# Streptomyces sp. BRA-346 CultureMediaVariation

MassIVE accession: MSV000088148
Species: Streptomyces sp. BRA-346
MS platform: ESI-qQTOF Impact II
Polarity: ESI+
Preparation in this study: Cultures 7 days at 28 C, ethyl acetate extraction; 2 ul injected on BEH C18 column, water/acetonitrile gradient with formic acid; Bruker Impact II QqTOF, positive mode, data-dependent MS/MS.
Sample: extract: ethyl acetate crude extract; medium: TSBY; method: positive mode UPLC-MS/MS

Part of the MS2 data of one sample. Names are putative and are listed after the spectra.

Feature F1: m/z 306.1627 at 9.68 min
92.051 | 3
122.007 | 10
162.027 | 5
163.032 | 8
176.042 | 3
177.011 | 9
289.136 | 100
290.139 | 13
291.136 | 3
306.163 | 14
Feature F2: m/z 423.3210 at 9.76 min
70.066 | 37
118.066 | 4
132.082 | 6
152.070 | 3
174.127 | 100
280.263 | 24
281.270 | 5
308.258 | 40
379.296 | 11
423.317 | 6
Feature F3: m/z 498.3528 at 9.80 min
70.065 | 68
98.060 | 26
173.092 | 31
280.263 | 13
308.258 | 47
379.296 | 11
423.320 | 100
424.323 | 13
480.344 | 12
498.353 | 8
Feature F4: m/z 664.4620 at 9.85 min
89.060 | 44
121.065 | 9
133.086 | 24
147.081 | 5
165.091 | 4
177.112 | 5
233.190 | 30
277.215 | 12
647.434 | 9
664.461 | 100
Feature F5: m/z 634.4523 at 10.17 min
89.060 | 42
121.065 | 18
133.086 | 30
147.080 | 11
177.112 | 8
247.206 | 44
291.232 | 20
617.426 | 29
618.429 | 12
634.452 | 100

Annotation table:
F1 (306.1627): Unassigned.
F2 (423.3210): Likely formula C24H42N2O4 ([M+H]+, ion C24H43N2O4+).
Peaks:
- 70.066 C4H8N+
- 174.127 C12H16N+
- 280.263 C18H34NO+
- 308.258 C19H34NO2+
- 379.296 C22H39N2O3+
Structure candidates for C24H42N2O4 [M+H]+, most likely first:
- CCCCCCCCCCCCCC(=O)N1CCCC1C(=O)N1CCCC1C(=O)O (in silico), p=18%
- something else, p=82%
F3 (498.3528): Likely formula C26H47N3O6 ([M+H]+, ion C26H48N3O6+). (p = 0.99).
Peaks:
- 70.065 C4H8N+
- 98.060 C5H8NO+
- 173.092 C7H13N2O3+
- 280.263 C18H34NO+
- 308.258 C19H34NO2+
- 379.296 C22H39N2O3+
- 423.320 C24H43N2O4+
- 480.344 C26H46N3O5+
- 498.353 C26H48N3O6+ precursor
F4 (664.4620): Likely formula C34H62O11 ([M+NH4]+, ion C34H66NO11+). (p = 0.96).
Peaks:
- 89.060 C4H9O2+
- 121.065 C8H9O+
- 133.086 C6H13O3+
- 147.081 C10H11O+
- 165.091 C10H13O2+
- 177.112 C8H17O4+
- 233.190 C16H25O+
- 277.215 C18H29O2+
- 647.434 C34H63O11+
- 664.461 C34H66NO11+ precursor
Structure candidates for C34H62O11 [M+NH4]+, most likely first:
- Oxtoxynol-10, CC(C)(C)CC(C)(C)c1ccc(OCCOCCOCCOCCOCCOCCOCCOCCOCCOCCO)cc1, p=48%
- CCCCCCCCc1ccc(OCCOCCOCCOCCOCCOCCOCCOCCOCCOCCO)cc1, p=10%
- something else, p=42%
F5 (634.4523): [M+NH4]+ of C33H60O10. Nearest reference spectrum Nonoxynol-9, CCCCCCCCCc1ccc(OCCOCCOCCOCCOCCOCCOCCOCCOCCO)cc1; the fit is partial, so an isomer is as likely. Class: Benzenoids > Phenol ethers.
Peaks:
- 89.060 C4H9O2+
- 121.065 C8H9O+
- 133.086 C6H13O3+
- 147.080 C10H11O+
- 177.112 C8H17O4+
- 247.206 C17H27O+
- 291.232 C19H31O2+
- 617.426 C33H61O10+
- 634.452 C33H64NO10+ precursor
